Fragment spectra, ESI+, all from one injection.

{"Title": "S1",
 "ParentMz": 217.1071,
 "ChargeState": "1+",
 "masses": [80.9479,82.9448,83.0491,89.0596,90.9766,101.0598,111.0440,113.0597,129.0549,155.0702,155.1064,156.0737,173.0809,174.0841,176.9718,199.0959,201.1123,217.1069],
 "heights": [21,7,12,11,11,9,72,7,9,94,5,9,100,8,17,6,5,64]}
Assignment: Ion formula C10H17O5+; adduct and structure open. (p = 0.99). It comes off at 2.7 min.
Peak formulas, by exact mass: 217.1069: C10H17O5+ (precursor); 199.0959: C10H15O4+ (loss of H2O); 173.0809: C8H13O4+ (loss of C2H4O); 155.1064: C9H15O2+ (loss of CH2O3); 155.0702: C8H11O3+ (loss of C2H6O2); 129.0549: C6H9O3+ (loss of C4H8O2); 113.0597: C6H9O2+ (loss of C4H8O3); 111.0440: C6H7O2+ (loss of C4H10O3); 101.0598: C5H9O2+ (loss of C5H8O3); 89.0596: C4H9O2+ (loss of C6H8O3); 83.0491: C5H7O+ (loss of C5H10O4)

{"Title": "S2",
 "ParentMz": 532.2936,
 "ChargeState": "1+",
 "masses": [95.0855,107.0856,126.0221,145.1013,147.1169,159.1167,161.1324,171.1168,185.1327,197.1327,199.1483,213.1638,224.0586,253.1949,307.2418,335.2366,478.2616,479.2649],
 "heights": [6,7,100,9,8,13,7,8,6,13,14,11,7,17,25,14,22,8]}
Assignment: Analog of taurohyocholic acid (CC(CCC(=O)NCCS(=O)(=O)O)C1CCC2C3C(O)C(O)C4CC(O)CCC4(C)C3CCC12C); mass difference +15.9949, +O. (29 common, 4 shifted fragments) So [M+H]+ of C26H45NO8S. The link is tentative. It comes off at 3.4 min.
Peak formulas, by exact mass: 335.2366: C24H31O+ (loss of C2H15NO7S); 224.0586: C7H14NO5S+; 213.1638: C16H21+; 199.1483: C15H19+; 197.1327: C15H17+; 185.1327: C14H17+; 171.1168: C13H15+; 161.1324: C12H17+; 159.1167: C12H15+; 147.1169: C11H15+; 145.1013: C11H13+; 126.0221: C2H8NO3S+; 107.0856: C8H11+; 95.0855: C7H11+

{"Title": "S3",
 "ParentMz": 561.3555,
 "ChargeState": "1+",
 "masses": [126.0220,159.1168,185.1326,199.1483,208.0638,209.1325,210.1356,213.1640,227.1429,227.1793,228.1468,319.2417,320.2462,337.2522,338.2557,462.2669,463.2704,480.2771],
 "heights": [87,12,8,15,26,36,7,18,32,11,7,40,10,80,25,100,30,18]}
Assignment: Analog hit: Taurocholic acid | CC(CCC(=O)NCCS(=O)(=O)O)C1CCC2C3C(O)CC4CC(O)CCC4(C)C3CC(O)C12C | [M+NH4]+ | delta +28.0313 | +C2H4. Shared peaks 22, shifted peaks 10. That gives C28H49NO7S ([M+NH4]+). The link is tentative. It comes off at 3.6 min.
Peak formulas, by exact mass: 480.2771: C26H42NO5S+ (loss of C2H11NO2); 462.2669: C26H40NO4S+ (loss of C2H13NO3); 337.2522: C16H37N2O3S+; 319.2417: C16H35N2O2S+; 227.1793: C17H23+; 227.1429: C16H19O+; 213.1640: C16H21+; 208.0638: C7H14NO4S+; 199.1483: C15H19+; 185.1326: C14H17+; 159.1168: C12H15+; 126.0220: C2H8NO3S+

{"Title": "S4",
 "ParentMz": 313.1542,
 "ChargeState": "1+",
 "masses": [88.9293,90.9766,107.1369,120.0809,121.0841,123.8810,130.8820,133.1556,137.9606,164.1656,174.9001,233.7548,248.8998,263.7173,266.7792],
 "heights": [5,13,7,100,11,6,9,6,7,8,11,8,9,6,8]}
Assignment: C18H21N2O3+; most likely C18H20N2O3 as [M+H]+. No structure assigned. (p = 0.92). It comes off at 2.8 min.
Peak formulas, by exact mass: 120.0809: C8H10N+ (loss of C10H11NO3)
Ranked candidates for C18H20N2O3 [M+H]+: Phe-Phe, NC(Cc1ccccc1)C(=O)NC(Cc1ccccc1)C(=O)O 0.34; something else 0.66

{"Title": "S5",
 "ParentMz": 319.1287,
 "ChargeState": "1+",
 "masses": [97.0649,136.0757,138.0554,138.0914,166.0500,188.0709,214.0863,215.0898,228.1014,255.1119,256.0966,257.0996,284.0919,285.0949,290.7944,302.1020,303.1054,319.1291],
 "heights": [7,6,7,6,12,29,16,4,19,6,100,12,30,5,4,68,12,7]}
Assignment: Ion formula C16H19N2O5+; adduct and structure open. (p = 0.98). It comes off at 3.3 min.
Peak formulas, by exact mass: 319.1291: C16H19N2O5+ (precursor); 302.1020: C16H16NO5+ (loss of NH3); 284.0919: C16H14NO4+ (loss of H2O + NH3); 256.0966: C15H14NO3+ (loss of CH5NO2); 255.1119: C15H15N2O2+ (loss of CH2O2 + H2O); 228.1014: C14H14NO2+ (loss of C2H5NO3); 214.0863: C13H12NO2+ (loss of C3H7NO3); 188.0709: C11H10NO2+ (loss of C5H9NO3); 166.0500: C8H8NO3+ (loss of C8H11NO2); 138.0914: C8H12NO+ (loss of C8H7NO4); 138.0554: C7H8NO2+ (loss of C9H11NO3); 136.0757: C8H10NO+ (loss of C8H9NO4); 97.0649: C6H9O+

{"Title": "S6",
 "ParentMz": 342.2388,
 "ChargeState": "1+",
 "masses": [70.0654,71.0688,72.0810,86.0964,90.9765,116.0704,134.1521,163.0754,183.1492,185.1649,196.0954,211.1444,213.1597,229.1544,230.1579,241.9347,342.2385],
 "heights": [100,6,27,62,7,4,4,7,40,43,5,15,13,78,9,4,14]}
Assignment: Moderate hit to diprotin A, CCC(C)C(N)C(=O)N1CCCC1C(=O)NC(C(=O)O)C(C)CC; C17H31N3O4 as [M+H]+. The formula is firmer than the structure. It comes off at 2.6 min.
Peak formulas, by exact mass: 342.2385: C17H32N3O4+ (precursor); 229.1544: C11H21N2O3+ (loss of C6H11NO); 211.1444: C11H19N2O2+ (loss of C6H13NO2); 183.1492: C10H19N2O+ (loss of C7H13NO3); 163.0754: C10H11O2+ (loss of C7H21N3O2); 116.0704: C5H10NO2+; 86.0964: C5H12N+; 72.0810: C4H10N+; 70.0654: C4H8N+

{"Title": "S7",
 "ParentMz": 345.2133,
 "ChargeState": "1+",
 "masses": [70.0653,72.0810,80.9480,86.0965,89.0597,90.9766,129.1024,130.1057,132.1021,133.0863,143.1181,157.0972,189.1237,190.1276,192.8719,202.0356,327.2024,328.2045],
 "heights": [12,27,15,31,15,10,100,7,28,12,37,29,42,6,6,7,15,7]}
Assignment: C15H29N4O5+; most likely C15H28N4O5 as [M+H]+. No structure assigned. (p = 0.92). It comes off at 2.4 min.
Peak formulas, by exact mass: 327.2024: C15H27N4O4+ (loss of H2O); 189.1237: C8H17N2O3+ (loss of C7H12N2O2); 157.0972: C7H13N2O2+ (loss of C8H16N2O3); 143.1181: C7H15N2O+; 133.0863: C6H13O3+; 132.1021: C6H14NO2+; 129.1024: C6H13N2O+; 89.0597: C4H9O2+; 86.0965: C5H12N+; 72.0810: C4H10N+; 70.0653: C4H8N+

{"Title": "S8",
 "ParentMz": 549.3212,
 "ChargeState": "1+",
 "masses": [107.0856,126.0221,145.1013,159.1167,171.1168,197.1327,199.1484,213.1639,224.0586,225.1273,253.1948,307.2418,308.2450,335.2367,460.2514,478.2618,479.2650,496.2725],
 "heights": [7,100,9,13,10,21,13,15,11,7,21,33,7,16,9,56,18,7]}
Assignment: C26H49N2O8S+; most likely C26H45NO8S as [M+NH4]+. No structure assigned. (p = 0.72). It comes off at 3.4 min.
Peak formulas, by exact mass: 496.2725: C26H42NO6S+ (loss of 2 H2O + NH3); 478.2618: C26H40NO5S+ (loss of H9NO3); 460.2514: C26H38NO4S+ (loss of H11NO4); 253.1948: C19H25+; 224.0586: C7H14NO5S+; 213.1639: C16H21+; 199.1484: C15H19+; 197.1327: C15H17+; 171.1168: C13H15+; 159.1167: C12H15+; 145.1013: C11H13+; 126.0221: C2H8NO3S+; 107.0856: C8H11+
Ranked candidates for C26H45NO8S [M+NH4]+: CC(CC(O)C(=O)NCCS(=O)(=O)O)C1CCC2C3C(O)CC4CC(O)CCC4(C)C3CC(O)C12C 0.11; CC(CC(O)C(=O)NCCS(=O)(=O)O)C1CC(O)C2C3C(O)CC4CC(O)CCC4(C)C3CCC12C 0.03; something else 0.86

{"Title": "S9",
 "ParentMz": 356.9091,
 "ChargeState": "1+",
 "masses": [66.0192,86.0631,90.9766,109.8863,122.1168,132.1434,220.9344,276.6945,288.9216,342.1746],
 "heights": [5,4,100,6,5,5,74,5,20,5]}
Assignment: Unassigned. It comes off at 3.1 min.

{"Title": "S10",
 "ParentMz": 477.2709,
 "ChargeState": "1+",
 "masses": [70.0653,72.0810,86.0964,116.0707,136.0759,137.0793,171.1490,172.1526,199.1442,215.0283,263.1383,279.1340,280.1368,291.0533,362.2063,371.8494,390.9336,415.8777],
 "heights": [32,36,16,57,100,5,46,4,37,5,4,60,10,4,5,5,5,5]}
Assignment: C24H37N4O6+; most likely C24H36N4O6 as [M+H]+. No structure assigned. Likely class: Polypeptides. (p = 0.97). It comes off at 2.4 min.
Peak formulas, by exact mass: 362.2063: C19H28N3O4+ (loss of C5H9NO2); 279.1340: C14H19N2O4+ (loss of C10H18N2O2); 263.1383: C14H19N2O3+; 199.1442: C10H19N2O2+; 171.1490: C9H19N2O+; 136.0759: C8H10NO+; 116.0707: C5H10NO2+; 86.0964: C5H12N+; 72.0810: C4H10N+; 70.0653: C4H8N+
Ranked candidates for C24H36N4O6 [M+H]+: CC(C)C(N)C(=O)NC(C(=O)NC(Cc1ccc(O)cc1)C(=O)N1CCCC1C(=O)O)C(C)C (in silico) 0.19; something else 0.81

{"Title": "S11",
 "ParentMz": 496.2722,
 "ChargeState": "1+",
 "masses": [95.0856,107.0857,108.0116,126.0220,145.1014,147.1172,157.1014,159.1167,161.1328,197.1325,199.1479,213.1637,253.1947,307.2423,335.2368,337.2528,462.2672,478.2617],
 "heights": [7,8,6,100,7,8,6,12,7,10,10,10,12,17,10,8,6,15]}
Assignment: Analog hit: taurohyocholic acid | CC(CCC(=O)NCCS(=O)(=O)O)C1CCC2C3C(O)C(O)C4CC(O)CCC4(C)C3CCC12C | [M+H-H2O]+ | delta -2.0157 | -H2. 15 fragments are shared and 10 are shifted. That gives C26H42NO6S+. The formula is firmer than the structure. It comes off at 3.4 min.
Peak formulas, by exact mass: 478.2617: C26H40NO5S+ (loss of H2O); 337.2528: C24H33O+ (loss of C2H9NO5S); 335.2368: C24H31O+ (loss of C2H11NO5S); 213.1637: C16H21+; 199.1479: C15H19+; 197.1325: C15H17+; 161.1328: C12H17+; 159.1167: C12H15+; 157.1014: C12H13+; 147.1172: C11H15+; 145.1014: C11H13+; 126.0220: C2H8NO3S+; 108.0116: C2H6NO2S+; 107.0857: C8H11+; 95.0856: C7H11+

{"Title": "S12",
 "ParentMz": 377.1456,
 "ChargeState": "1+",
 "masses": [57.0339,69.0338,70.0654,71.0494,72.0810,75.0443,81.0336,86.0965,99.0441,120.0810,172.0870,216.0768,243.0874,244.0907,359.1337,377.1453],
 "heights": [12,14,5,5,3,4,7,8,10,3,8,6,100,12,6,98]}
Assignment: [M+H]+ of C17H20N4O6. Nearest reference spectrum Riboflavin, Cc1cc2nc3c(=O)[nH]c(=O)nc-3n(CC(O)C(O)C(O)CO)c2cc1C; the fit is partial, so an isomer is as likely. It comes off at 2.4 min.
Peak formulas, by exact mass: 377.1453: C17H21N4O6+ (precursor); 243.0874: C12H11N4O2+ (loss of C5H10O4); 216.0768: C11H10N3O2+ (loss of C6H11NO4); 172.0870: C10H10N3+; 99.0441: C5H7O2+; 81.0336: C5H5O+; 75.0443: C3H7O2+; 71.0494: C4H7O+; 69.0338: C4H5O+; 57.0339: C3H5O+

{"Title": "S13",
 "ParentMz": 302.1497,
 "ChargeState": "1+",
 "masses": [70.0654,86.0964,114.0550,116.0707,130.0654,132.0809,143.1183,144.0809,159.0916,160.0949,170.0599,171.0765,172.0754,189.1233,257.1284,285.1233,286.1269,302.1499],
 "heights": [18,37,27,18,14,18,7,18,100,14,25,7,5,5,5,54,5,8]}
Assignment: Tentative: trp-pro (C16H19N3O3, [M+H]+), NC(Cc1c[nH]c2ccccc12)C(=O)N1CCCC1C(=O)O, or a close isomer. It comes off at 2.5 min.
Peak formulas, by exact mass: 302.1499: C16H20N3O3+ (precursor); 285.1233: C16H17N2O3+ (loss of NH3); 257.1284: C15H17N2O2+ (loss of CH3NO); 170.0599: C11H8NO+ (loss of C5H12N2O2); 159.0916: C10H11N2+ (loss of C6H9NO3); 144.0809: C10H10N+ (loss of C6H10N2O3); 132.0809: C9H10N+ (loss of C7H10N2O3)

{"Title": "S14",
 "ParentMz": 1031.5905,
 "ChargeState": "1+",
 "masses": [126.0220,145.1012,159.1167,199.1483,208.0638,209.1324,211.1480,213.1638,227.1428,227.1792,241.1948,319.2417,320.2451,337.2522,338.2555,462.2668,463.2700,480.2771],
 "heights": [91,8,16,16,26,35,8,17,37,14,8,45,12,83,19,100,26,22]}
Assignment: Ion formula C52H91N2O14S2+; adduct and structure open. Likely class: Steroids and steroid derivatives. (p = 1.00). It comes off at 3.6 min.
Peak formulas, by exact mass: 462.2668: C26H40NO4S+; 241.1948: C18H25+; 227.1792: C17H23+; 227.1428: C16H19O+; 213.1638: C16H21+; 211.1480: C16H19+; 208.0638: C7H14NO4S+; 199.1483: C15H19+; 159.1167: C12H15+; 145.1012: C11H13+; 126.0220: C2H8NO3S+
Ranked candidates for C26H45NO7S [2M+H]+: taurohyocholic acid, CC(CCC(=O)NCCS(=O)(=O)O)C1CCC2C3C(O)C(O)C4CC(O)CCC4(C)C3CCC12C 0.30; something else 0.70

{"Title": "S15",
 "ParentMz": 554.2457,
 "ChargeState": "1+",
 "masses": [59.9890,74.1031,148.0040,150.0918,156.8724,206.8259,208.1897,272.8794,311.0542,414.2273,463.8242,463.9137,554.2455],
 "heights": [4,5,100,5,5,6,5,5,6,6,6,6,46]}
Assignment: Unassigned. It comes off at 3.4 min.

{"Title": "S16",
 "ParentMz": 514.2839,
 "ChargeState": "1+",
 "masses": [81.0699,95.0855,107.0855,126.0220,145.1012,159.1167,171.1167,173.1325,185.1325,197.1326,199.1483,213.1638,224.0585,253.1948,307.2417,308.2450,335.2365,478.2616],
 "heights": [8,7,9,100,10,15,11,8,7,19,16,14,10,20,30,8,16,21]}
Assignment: C26H44NO7S+; most likely C26H43NO7S as [M+H]+. No structure assigned. (p = 0.92). It comes off at 3.4 min.
Peak formulas, by exact mass: 478.2616: C26H40NO5S+ (loss of 2 H2O); 335.2365: C24H31O+ (loss of C2H13NO6S); 307.2417: C23H31+; 253.1948: C19H25+; 224.0585: C7H14NO5S+; 213.1638: C16H21+; 199.1483: C15H19+; 197.1326: C15H17+; 185.1325: C14H17+; 173.1325: C13H17+; 171.1167: C13H15+; 159.1167: C12H15+; 145.1012: C11H13+; 126.0220: C2H8NO3S+; 107.0855: C8H11+; 95.0855: C7H11+; 81.0699: C6H9+
Ranked candidates for C26H43NO7S [M+H]+: CC(=CCC(=O)NCCS(=O)(=O)O)C1CCC2C3C(O)C(O)C4CC(O)CCC4(C)C3CCC12C (in silico) 0.20; CC(C=CC(=O)NCCS(=O)(=O)O)C1CCC2C3C(O)CC4CC(O)CCC4(C)C3CC(O)C12C (in silico) 0.03; something else 0.77

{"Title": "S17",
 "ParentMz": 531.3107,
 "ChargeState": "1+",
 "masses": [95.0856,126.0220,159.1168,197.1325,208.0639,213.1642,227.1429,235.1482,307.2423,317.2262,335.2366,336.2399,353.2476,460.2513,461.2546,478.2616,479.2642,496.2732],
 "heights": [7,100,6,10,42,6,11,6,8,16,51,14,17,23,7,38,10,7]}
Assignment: Best ion formula, uncertain: C26H47N2O7S+. (p = 0.67). It comes off at 3.6 min.
Peak formulas, by exact mass: 496.2732: C26H42NO6S+ (loss of H2O + NH3); 478.2616: C26H40NO5S+ (loss of 2 H2O + NH3); 460.2513: C26H38NO4S+ (loss of H9NO3); 227.1429: C16H19O+; 213.1642: C16H21+; 208.0639: C7H14NO4S+; 197.1325: C15H17+; 159.1168: C12H15+; 126.0220: C2H8NO3S+; 95.0856: C7H11+
Ranked candidates for C26H43NO7S [M+NH4]+: CC(CCC(=O)NCCS(=O)(=O)O)C1CCC2C3C(=O)C(O)C4CC(O)CCC4(C)C3CCC12C (in silico) 0.14; something else 0.86

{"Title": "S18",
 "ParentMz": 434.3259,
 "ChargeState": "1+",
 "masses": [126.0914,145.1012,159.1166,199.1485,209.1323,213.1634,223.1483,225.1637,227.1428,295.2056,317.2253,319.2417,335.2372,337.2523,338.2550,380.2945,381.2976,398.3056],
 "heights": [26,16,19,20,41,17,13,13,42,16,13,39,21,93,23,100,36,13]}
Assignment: Ion formula C26H44NO4+; adduct and structure open. Likely class: Steroids and steroid derivatives. (p = 0.93). It comes off at 3.6 min.
Peak formulas, by exact mass: 398.3056: C26H40NO2+ (loss of 2 H2O); 380.2945: C26H38NO+ (loss of 3 H2O); 337.2523: C24H33O+ (loss of C2H11NO3); 335.2372: C24H31O+ (loss of C2H13NO3); 319.2417: C24H31+ (loss of C2H13NO4); 317.2253: C24H29+ (loss of C2H15NO4); 227.1428: C16H19O+; 225.1637: C17H21+; 223.1483: C17H19+; 213.1634: C16H21+; 209.1323: C16H17+; 199.1485: C15H19+; 159.1166: C12H15+; 145.1012: C11H13+; 126.0914: C7H12NO+

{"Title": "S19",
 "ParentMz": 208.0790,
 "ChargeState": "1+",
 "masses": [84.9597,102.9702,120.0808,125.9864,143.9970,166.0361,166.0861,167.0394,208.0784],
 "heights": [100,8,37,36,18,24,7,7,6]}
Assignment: Unassigned. It comes off at 2.8 min.

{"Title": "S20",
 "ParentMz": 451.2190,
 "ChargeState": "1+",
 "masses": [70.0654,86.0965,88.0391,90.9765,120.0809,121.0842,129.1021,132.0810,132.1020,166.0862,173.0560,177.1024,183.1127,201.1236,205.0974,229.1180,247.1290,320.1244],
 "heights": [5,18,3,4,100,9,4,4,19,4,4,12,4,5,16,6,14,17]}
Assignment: C21H31N4O7+; most likely C21H30N4O7 as [M+H]+. No structure assigned. (p = 0.97). It comes off at 2.6 min.
Peak formulas, by exact mass: 320.1244: C15H18N3O5+ (loss of C6H13NO2); 247.1290: C10H19N2O5+; 229.1180: C10H17N2O4+; 205.0974: C11H13N2O2+; 201.1236: C9H17N2O3+; 177.1024: C10H13N2O+; 173.0560: C6H9N2O4+; 166.0862: C9H12NO2+; 132.1020: C6H14NO2+; 120.0809: C8H10N+; 86.0965: C5H12N+; 70.0654: C4H8N+
Ranked candidates for C21H30N4O7 [M+H]+: CCC(C)C(NC(=O)C(CC(=O)O)NC(=O)CNC(=O)C(N)Cc1ccccc1)C(=O)O (in silico) 0.12; CC(C)CC(NC(=O)C(CC(=O)O)NC(=O)CNC(=O)C(N)Cc1ccccc1)C(=O)O (in silico) 0.03; something else 0.85

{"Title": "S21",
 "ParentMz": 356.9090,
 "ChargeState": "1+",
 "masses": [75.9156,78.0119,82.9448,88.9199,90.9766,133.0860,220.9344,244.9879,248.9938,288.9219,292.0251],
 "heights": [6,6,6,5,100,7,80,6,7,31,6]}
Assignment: No confident match or formula. It comes off at 3.3 min.

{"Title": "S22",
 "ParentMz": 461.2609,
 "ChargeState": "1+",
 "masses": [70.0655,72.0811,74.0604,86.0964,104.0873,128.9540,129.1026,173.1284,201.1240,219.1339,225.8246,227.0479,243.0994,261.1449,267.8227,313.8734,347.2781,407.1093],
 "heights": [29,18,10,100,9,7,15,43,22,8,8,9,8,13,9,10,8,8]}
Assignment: C20H37N4O8+; most likely C20H36N4O8 as [M+H]+. No structure assigned. (p = 0.94). It comes off at 2.4 min.
Peak formulas, by exact mass: 261.1449: C11H21N2O5+; 219.1339: C9H19N2O4+; 201.1240: C9H17N2O3+; 173.1284: C8H17N2O2+; 129.1026: C6H13N2O+; 86.0964: C5H12N+; 74.0604: C3H8NO+; 72.0811: C4H10N+; 70.0655: C4H8N+

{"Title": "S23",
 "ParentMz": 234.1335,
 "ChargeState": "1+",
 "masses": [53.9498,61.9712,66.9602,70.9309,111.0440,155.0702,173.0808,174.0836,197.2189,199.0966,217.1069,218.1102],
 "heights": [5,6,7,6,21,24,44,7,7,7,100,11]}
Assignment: Ion formula C10H20NO5+; adduct and structure open. (p = 1.00). It comes off at 2.7 min.
Peak formulas, by exact mass: 217.1069: C10H17O5+ (loss of NH3); 199.0966: C10H15O4+ (loss of H2O + NH3); 173.0808: C8H13O4+ (loss of C2H7NO); 155.0702: C8H11O3+ (loss of C2H9NO2); 111.0440: C6H7O2+ (loss of C4H13NO3)

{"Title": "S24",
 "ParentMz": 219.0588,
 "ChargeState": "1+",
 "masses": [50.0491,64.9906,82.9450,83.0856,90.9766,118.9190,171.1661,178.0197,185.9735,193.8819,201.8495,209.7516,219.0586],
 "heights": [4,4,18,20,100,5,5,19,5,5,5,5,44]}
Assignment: Unknown. It comes off at 3.3 min.

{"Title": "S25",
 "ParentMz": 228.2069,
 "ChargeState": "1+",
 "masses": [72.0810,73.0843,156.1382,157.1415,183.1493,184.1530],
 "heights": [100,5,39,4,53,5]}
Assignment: Ion formula C12H26N3O+; adduct and structure open. (p = 0.92). It comes off at 3.2 min.
Peak formulas, by exact mass: 183.1493: C10H19N2O+ (loss of C2H7N); 156.1382: C9H18NO+ (loss of C3H8N2); 72.0810: C4H10N+ (loss of C8H16N2O)

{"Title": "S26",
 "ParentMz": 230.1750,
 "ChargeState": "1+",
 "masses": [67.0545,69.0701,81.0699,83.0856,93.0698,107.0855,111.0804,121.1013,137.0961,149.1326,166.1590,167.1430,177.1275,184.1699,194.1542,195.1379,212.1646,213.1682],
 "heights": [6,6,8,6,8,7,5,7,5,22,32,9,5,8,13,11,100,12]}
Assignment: C12H24NO3+; most likely C12H23NO3 as [M+H]+. No structure assigned. (p = 0.96). It comes off at 3.5 min.
Peak formulas, by exact mass: 212.1646: C12H22NO2+ (loss of H2O); 195.1379: C12H19O2+ (loss of H2O + NH3); 194.1542: C12H20NO+ (loss of 2 H2O); 184.1699: C11H22NO+ (loss of CH2O2); 177.1275: C12H17O+ (loss of 2 H2O + NH3); 167.1430: C11H19O+ (loss of CH5NO2); 166.1590: C11H20N+ (loss of CH2O2 + H2O); 149.1326: C11H17+ (loss of CH7NO3); 137.0961: C9H13O+ (loss of C3H11NO2); 121.1013: C9H13+ (loss of C3H11NO3); 111.0804: C7H11O+ (loss of C5H13NO2); 107.0855: C8H11+ (loss of C4H13NO3); 93.0698: C7H9+ (loss of C5H15NO3); 83.0856: C6H11+ (loss of C6H13NO3); 81.0699: C6H9+ (loss of C6H15NO3); 69.0701: C5H9+ (loss of C7H15NO3); 67.0545: C5H7+ (loss of C7H17NO3)
Ranked candidates for C12H23NO3 [M+H]+: 12-amino-12-oxododecanoic acid, NC(=O)CCCCCCCCCCC(=O)O (in silico) 0.21; something else 0.79

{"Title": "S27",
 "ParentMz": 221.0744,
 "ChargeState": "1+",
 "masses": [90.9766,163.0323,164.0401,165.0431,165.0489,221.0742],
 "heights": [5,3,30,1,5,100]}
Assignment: C11H13N2OS+; most likely C11H12N2OS as [M+H]+. No structure assigned. (p = 0.96). It comes off at 2.5 min.
Peak formulas, by exact mass: 221.0742: C11H13N2OS+ (precursor); 165.0489: C8H9N2S+ (loss of C3H4O); 164.0401: C8H8N2S+•; 163.0323: C8H7N2S+ (loss of C3H6O)
Ranked candidates for C11H12N2OS [M+H]+: 1-(1-methylbenzimidazol-2-yl)sulfanylpropan-2-one, CC(=O)CSc1nc2ccccc2n1C 0.07; 1-[(6-methyl-1H-benzimidazol-2-yl)sulfanyl]propan-2-one, CC(=O)CSc1nc2ccc(C)cc2[nH]1 0.06; something else 0.87

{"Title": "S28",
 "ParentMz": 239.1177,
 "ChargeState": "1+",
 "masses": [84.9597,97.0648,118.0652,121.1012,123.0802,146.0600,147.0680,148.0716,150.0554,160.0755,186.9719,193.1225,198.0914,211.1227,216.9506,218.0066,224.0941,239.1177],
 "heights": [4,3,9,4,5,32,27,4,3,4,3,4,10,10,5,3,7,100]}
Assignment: Ion formula C15H15N2O+; adduct and structure open. (p = 1.00). It comes off at 3.2 min.
Peak formulas, by exact mass: 239.1177: C15H15N2O+ (precursor); 224.0941: C14H12N2O+•; 211.1227: C14H15N2+ (loss of CO); 198.0914: C13H12NO+ (loss of C2H3N); 160.0755: C10H10NO+ (loss of C5H5N); 147.0680: C9H9NO+•; 146.0600: C9H8NO+ (loss of C6H7N); 123.0802: C8H11O+ (loss of C7H4N2); 118.0652: C8H8N+ (loss of C7H7NO); 97.0648: C6H9O+ (loss of C9H6N2)

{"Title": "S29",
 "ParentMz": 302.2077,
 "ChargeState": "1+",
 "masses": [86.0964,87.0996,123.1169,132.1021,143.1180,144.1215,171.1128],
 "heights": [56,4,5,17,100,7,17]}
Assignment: C14H28N3O4+; most likely C14H27N3O4 as [M+H]+. No structure assigned. (p = 0.97). It comes off at 2.6 min.
Peak formulas, by exact mass: 171.1128: C8H15N2O2+ (loss of C6H13NO2); 143.1180: C7H15N2O+ (loss of C7H13NO3); 132.1021: C6H14NO2+ (loss of C8H14N2O2); 123.1169: C9H15+ (loss of C5H13N3O4); 86.0964: C5H12N+
Ranked candidates for C14H27N3O4 [M+H]+: Gly-Ile-Ile, CCC(C)C(NC(=O)C(NC(=O)CN)C(C)CC)C(=O)O 0.17; Gly-Leu-Ile, CCC(C)C(NC(=O)C(CC(C)C)NC(=O)CN)C(=O)O 0.05; Gly-Ile-Leu, CCC(C)C(NC(=O)CN)C(=O)NC(CC(C)C)C(=O)O 0.04; something else 0.74

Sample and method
Sample origin: Mus sp.
MS platform: Q Exactive
Material: small intestine lumen contents
Study: Mice GI lumen contents
